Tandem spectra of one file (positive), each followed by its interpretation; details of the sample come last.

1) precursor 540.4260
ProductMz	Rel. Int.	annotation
102.0913	83	C5H12NO+
123.1166	289	C9H15+
283.2628	245	C18H35O2+
340.3204	999	C21H42NO2+
366.3358	56	C23H44NO2+
540.4244	58	C31H58NO6+ (precursor)
C31H58NO6+; most likely C31H57NO6 as [M+H]+. No structure assigned. tR 36.1 min.
Ranked candidates for C31H57NO6 [M+H]+: 0.22 CCCCCCCCCCCCCCCC(=O)OCCN1C(C)(C)CC(OC(=O)CCC(=O)O)CC1(C)C (in silico) | 0.78 not listed

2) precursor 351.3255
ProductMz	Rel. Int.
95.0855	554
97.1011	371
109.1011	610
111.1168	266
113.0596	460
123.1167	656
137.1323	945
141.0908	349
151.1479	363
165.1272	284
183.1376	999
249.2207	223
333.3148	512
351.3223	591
Not annotated. tR 36.7 min.

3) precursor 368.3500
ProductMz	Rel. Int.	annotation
270.3154	43	C18H40N+ (loss of C5H6O2)
282.3151	198	C19H40N+ (loss of C4H6O2)
298.3102	483	C19H40NO+ (loss of C4H6O)
310.3101	194	C20H40NO+ (loss of C3H6O)
340.3571	174	C22H46NO+ (loss of CO)
350.3408	85	C23H44NO+ (loss of H2O)
368.3520	999	C23H46NO2+ (precursor)
Composition C23H46NO2+; not identified further. tR 36.8 min.

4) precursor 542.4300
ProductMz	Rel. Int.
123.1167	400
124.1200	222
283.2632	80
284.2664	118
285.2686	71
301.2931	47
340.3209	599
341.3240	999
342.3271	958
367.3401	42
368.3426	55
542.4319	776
Not annotated. tR 36.9 min.

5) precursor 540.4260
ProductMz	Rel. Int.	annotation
123.1167	230	C9H15+
283.2629	87	C18H35O2+
300.2895	45	C18H38NO2+
340.3206	999	C21H42NO2+
366.3361	49	C23H44NO2+
540.4246	315	C31H58NO6+ (precursor)
C31H58NO6+; most likely C31H57NO6 as [M+H]+. No structure assigned. tR 37.1 min.
Ranked candidates for C31H57NO6 [M+H]+: 0.22 CCCCCCCCCCCCCCCC(=O)OCCN1C(C)(C)CC(OC(=O)CCC(=O)O)CC1(C)C (in silico) | 0.78 not listed

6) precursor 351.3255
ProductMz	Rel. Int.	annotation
95.0855	659	C7H11+
97.1011	393	C7H13+
109.1011	935	C8H13+
111.1168	335	C8H15+
113.0596	263	C6H9O2+
123.1167	890	C9H15+
137.1323	999	C10H17+
151.1480	498	C11H19+
165.1634	278	C12H21+
179.1791	309	C13H23+
183.1376	671	C11H19O2+
207.1738	225	C14H23O+
333.3149	468	C23H41O+ (loss of H2O)
351.3261	578	C23H43O2+ (precursor)
Composition C23H43O2+; not identified further. tR 37.7 min.

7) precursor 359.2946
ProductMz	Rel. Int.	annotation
95.0855	999	C7H11+
97.1012	291	C7H13+
105.0699	320	C8H9+
109.1011	704	C8H13+
111.1167	103	C8H15+
121.0647	163	C8H9O+
123.1167	386	C9H15+
137.1323	159	C10H17+
149.0595	105	C9H9O2+
151.1479	62	C11H19+
221.2256	63	C16H29+
239.2366	280	C16H31O+
297.3341	57
359.2931	302	C24H39O2+ (precursor)
Composition C24H39O2+; not identified further. tR 38.0 min.

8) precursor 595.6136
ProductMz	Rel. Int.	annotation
102.0059	44
107.0496	58	C7H7O+
108.0442	64
159.0804	205
175.0161	41
215.1433	70
294.0503	44
298.3102	999	C19H40NO+
349.7247	42
352.0550	41
502.1078	56
547.5914	48	C37H75N2+ (loss of CH4O2)
578.1366	42
Composition C38H79N2O2+; not identified further. tR 38.1 min.

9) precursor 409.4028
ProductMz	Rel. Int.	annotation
95.0855	614	C7H11+
97.1012	558	C7H13+
109.1011	999	C8H13+
111.1167	447	C8H15+
114.0912	128
121.1013	153	C9H13+
123.1166	897	C9H15+
125.1322	195	C9H17+
137.1324	421	C10H17+
149.1322	181	C11H17+
151.1476	328	C11H19+
163.1485	130	C12H19+
165.1635	175	C12H21+
353.2466	128
C27H53O2+; most likely C27H52O2 as [M+H]+. No structure assigned. tR 38.6 min.

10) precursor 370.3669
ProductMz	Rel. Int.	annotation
314.3412	55	C20H44NO+ (loss of C3H4O)
352.3570	999	C23H46NO+ (loss of H2O)
370.3670	390	C23H48NO2+ (precursor)
Formula C23H47NO2 ([M+H]+), rings plus double bonds: 1. No structure assigned. tR 39.3 min.

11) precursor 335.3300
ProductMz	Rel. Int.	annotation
95.0855	55	C7H11+
97.0648	46	C6H9O+
97.1011	61	C7H13+
109.1010	108	C8H13+
111.1167	56	C8H15+
121.1012	41	C9H13+
123.1166	118	C9H15+
125.0958	62	C8H13O+
137.1322	58	C10H17+
149.1322	52	C11H17+
167.1428	91	C11H19O+
191.1788	63	C14H23+
317.3199	76	C23H41+ (loss of H2O)
335.3307	999	C23H43O+ (precursor)
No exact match. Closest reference: Lactobacillic acid, CCCCCCC1CC1CCCCCCCCCC(=O)O ([M+H-H2O]+ 279.2682), shifted by +56.0626 (+C4H8). (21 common, 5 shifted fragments) Ion formula C23H43O+. Treat the relationship as a lead only. tR 39.3 min.

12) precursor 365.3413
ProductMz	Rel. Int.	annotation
95.0855	497	C7H11+
97.1011	278	C7H13+
109.1011	722	C8H13+
113.0596	999	C6H9O2+
123.0804	310	C8H11O+
123.1167	664	C9H15+
127.0752	294	C7H11O2+
137.0959	354	C9H13O+
137.1323	622	C10H17+
151.1480	484	C11H19+
155.1064	381	C9H15O2+
165.1635	262	C12H21+
347.3308	244	C24H43O+ (loss of H2O)
365.3400	429	C24H45O2+ (precursor)
Composition C24H45O2+; not identified further. tR 39.5 min.

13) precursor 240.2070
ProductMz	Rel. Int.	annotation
98.0963	82	C6H12N+
99.0916	50	C5H11N2+
100.0757	62	C5H10NO+
100.1120	534	C6H14N+
164.1432	70	C11H18N+ (loss of C2H8N2O)
181.1696	999	C11H21N2+ (loss of C2H5NO)
240.2099	133
C13H26N3O+ fits the precursor and fragments; [M+H]+ of C13H25N3O. Structure not assigned. tR 39.8 min.

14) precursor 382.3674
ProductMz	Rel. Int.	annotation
100.0756	84	C5H10NO+
323.3302	999	C22H43O+ (loss of C2H5NO)
354.3725	322	C23H48NO+ (loss of CO)
364.3606	69
382.3687	238	C24H48NO2+ (precursor)
C24H48NO2+; most likely C24H47NO2 as [M+H]+. No structure assigned. tR 40.6 min.

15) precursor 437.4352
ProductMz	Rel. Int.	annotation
95.0855	411	C7H11+
97.1012	669	C7H13+
109.1011	999	C8H13+
111.1168	836	C8H15+
123.1167	707	C9H15+
125.1324	310	C9H17+
127.1117	166	C8H15O+
137.1323	454	C10H17+
149.1324	149	C11H17+
151.1479	646	C11H19+
165.1636	228	C12H21+
179.1792	124	C13H23+
191.1792	179	C14H23+
193.1950	124	C14H25+
Composition C29H57O2+; not identified further. tR 40.8 min.

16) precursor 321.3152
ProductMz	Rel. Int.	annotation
95.0855	270	C7H11+
97.1011	315	C7H13+
109.1011	258	C8H13+
111.0804	72	C7H11O+
111.1168	179	C8H15+
121.1011	125	C9H13+
123.1166	158	C9H15+
125.1323	56	C9H17+
135.1166	154	C10H15+
137.1322	78	C10H17+
149.1323	105	C11H17+
163.1478	63	C12H19+
303.3041	284	C22H39+ (loss of H2O)
321.3144	999	C22H41O+ (precursor)
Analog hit: Lactobacillic acid | CCCCCCC1CC1CCCCCCCCCC(=O)O | [M+H-H2O]+ | delta +42.0470 | +C3H6. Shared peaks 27, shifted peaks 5. That gives C22H41O+. tR 41.0 min.

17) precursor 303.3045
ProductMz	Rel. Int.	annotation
93.0698	88	C7H9+
95.0854	171	C7H11+
107.0854	134	C8H11+
109.1010	136	C8H13+
121.1010	292	C9H13+
123.1166	82	C9H15+
135.1166	389	C10H15+
149.1322	284	C11H17+
163.1478	165	C12H19+
177.1635	104	C13H21+
191.1790	65	C14H23+
205.1947	55	C15H25+ (loss of C7H14)
247.2415	61	C18H31+ (loss of C4H8)
303.3040	999	C22H39+ (precursor)
Composition C22H39+; not identified further. tR 41.4 min.
Ranked candidates for C22H38 [M+H]+: 0.11 CCC=CCC=CCC=CCC=CCCCCCCCCC (in silico) | 0.89 not listed

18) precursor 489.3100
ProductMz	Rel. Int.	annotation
321.1245	115	C17H22O4P+
377.1870	999	C21H30O4P+
433.2494	475	C25H38O4P+ (loss of C4H8)
489.3129	78	C29H46O4P+ (precursor)
C29H46O4P+; most likely C29H45O4P as [M+H]+. No structure assigned. tR 41.4 min.
Ranked candidates for C29H45O4P [M+H]+: 0.30 bis(2,4-ditert-butylphenyl) methyl phosphate, COP(=O)(Oc1ccc(C(C)(C)C)cc1C(C)(C)C)Oc1ccc(C(C)(C)C)cc1C(C)(C)C | 0.70 not listed

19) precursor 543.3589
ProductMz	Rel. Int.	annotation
375.1713	135	C21H28O4P+
431.2339	999	C25H36O4P+
487.2966	596	C29H44O4P+ (loss of C4H8)
543.3593	110	C33H52O4P+ (precursor)
C33H52O4P+; most likely C33H51O4P as [M+H]+. No structure assigned. tR 41.5 min.
Ranked candidates for C33H51O4P [M+H]+: 0.14 CCC(C)OP1(=O)Oc2c(cc(C(C)(C)C)cc2C(C)(C)C)Cc2cc(C(C)(C)C)cc(C(C)(C)C)c2O1 | 0.86 not listed

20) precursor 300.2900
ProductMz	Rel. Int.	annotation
254.2836	999	C17H36N+ (loss of CH2O2)
282.3137	58
Composition C18H38NO2+; not identified further. tR 41.8 min.
Ranked candidates for C18H37NO2 [M+H]+: 0.13 2-(hexylamino)dodecanoic acid, CCCCCCCCCCC(NCCCCCC)C(=O)O | 0.08 2-aminooctadecanoic acid, CCCCCCCCCCCCCCCCC(N)C(=O)O | 0.05 2-(heptylamino)undecanoic acid, CCCCCCCCCC(NCCCCCCC)C(=O)O | 0.03 2-(12-methyltridecylamino)butanoic acid, CCC(NCCCCCCCCCCCC(C)C)C(=O)O | 0.71 not listed

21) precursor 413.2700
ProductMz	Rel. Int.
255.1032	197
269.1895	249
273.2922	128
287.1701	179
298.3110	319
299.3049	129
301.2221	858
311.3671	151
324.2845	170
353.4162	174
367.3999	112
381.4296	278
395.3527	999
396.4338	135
Not annotated. tR 45.1 min.

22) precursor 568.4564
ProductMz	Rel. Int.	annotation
123.1167	230	C9H15+
311.2942	89	C20H39O2+
328.3209	40	C20H42NO2+
368.3518	999	C23H46NO2+
394.3676	45	C25H48NO2+
568.4566	325	C33H62NO6+ (precursor)
Tentative composition C33H62NO6+. tR 45.2 min.

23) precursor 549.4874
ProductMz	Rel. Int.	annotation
95.0855	416	C7H11+
97.1011	205	C7H13+
109.1011	281	C8H13+
111.1167	106	C8H15+
121.1010	168	C9H13+
123.1166	186	C9H15+
135.1166	174	C10H15+
137.1323	120	C10H17+
149.1323	81	C11H17+
237.2208	167	C16H29O+
239.2363	92	C16H31O+
437.1874	157
493.2492	192
549.4877	999	C35H65O4+ (precursor)
C35H65O4+; most likely C35H66O5 as [M+H-H2O]+. No structure assigned. tR 46.1 min.

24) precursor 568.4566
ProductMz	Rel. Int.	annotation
123.1167	234	C9H15+
311.2943	88	C20H39O2+
368.3520	999	C23H46NO2+
394.3677	45	C25H48NO2+
568.4569	328	C33H62NO6+ (precursor)
Tentative composition C33H62NO6+. tR 46.2 min.

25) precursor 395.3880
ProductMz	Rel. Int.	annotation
95.0855	333	C7H11+
97.1012	458	C7H13+
107.0855	209	C8H11+
109.1011	999	C8H13+
111.1168	383	C8H15+
121.1011	265	C9H13+
123.1167	483	C9H15+
125.0960	368	C8H13O+
125.1325	161	C9H17+
137.1322	250	C10H17+
149.1323	565	C11H17+
151.1480	340	C11H19+
191.1792	207	C14H23+
395.3898	391	C26H51O2+ (precursor)
C26H51O2+; most likely C26H50O2 as [M+H]+. No structure assigned. tR 46.5 min.

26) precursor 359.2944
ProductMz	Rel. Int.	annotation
95.0855	999	C7H11+
97.1011	315	C7H13+
105.0698	326	C8H9+
109.1011	732	C8H13+
111.1167	105	C8H15+
120.0806	47
121.0647	144	C8H9O+
123.1166	413	C9H15+
137.1323	170	C10H17+
151.1479	71	C11H19+
191.1794	46	C14H23+
221.2259	82	C16H29+
239.2367	255	C16H31O+
359.2894	56
Composition C24H39O2+; not identified further. tR 47.0 min.
Ranked candidates: 0.07 1-Phenyloctadecane-1,3-dione, CCCCCCCCCCCCCCCC(=O)CC(=O)c1ccccc1 as [M+H]+ | 0.04 [(2R)-2-hydroxy-2-phenylethyl] hexadecanoate, CCCCCCCCCCCCCCCC(=O)OCC(O)c1ccccc1 as [M+H-H2O]+ | 0.03 (4-ethenylphenyl) hexadecanoate, C=Cc1ccc(OC(=O)CCCCCCCCCCCCCCC)cc1 as [M+H]+ | 0.03 [(Z)-2-phenylethenyl] hexadecanoate, CCCCCCCCCCCCCCCC(=O)OC=Cc1ccccc1 as [M+H]+ (in silico) | 0.83 not listed

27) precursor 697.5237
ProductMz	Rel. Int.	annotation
146.9816	166	C2H5NaO4P+
514.4588	999
638.4517	393	C34H66NNaO6P+ (loss of C3H9N)
[M+Na]+ of SM 32:1;O2, C37H75N2O6P. tR 47.5 min.

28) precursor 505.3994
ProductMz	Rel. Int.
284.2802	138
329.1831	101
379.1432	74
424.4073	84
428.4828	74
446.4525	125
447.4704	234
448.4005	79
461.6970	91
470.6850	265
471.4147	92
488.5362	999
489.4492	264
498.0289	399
No confident match or formula. tR 48.3 min.

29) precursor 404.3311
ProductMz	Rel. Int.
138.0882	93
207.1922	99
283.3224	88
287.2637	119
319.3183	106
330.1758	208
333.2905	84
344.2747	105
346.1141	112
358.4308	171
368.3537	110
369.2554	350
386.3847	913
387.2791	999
No confident match or formula. tR 48.4 min.

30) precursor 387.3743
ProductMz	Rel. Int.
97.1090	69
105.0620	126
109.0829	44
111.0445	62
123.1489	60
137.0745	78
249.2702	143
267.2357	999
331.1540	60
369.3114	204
Unassigned. tR 49.0 min.

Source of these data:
Organism: Homo sapiens
MS platform: LTQ Orbitrap Velos
Sample metadata: method: lipidomics, positive mode, LC-MS/MS, LTQ Orbitrap Velos; treatment: mock infection; time: 48 h; extract: MPLEx chloroform/methanol, lipid phase; material: primary human airway epithelial cells
Dataset: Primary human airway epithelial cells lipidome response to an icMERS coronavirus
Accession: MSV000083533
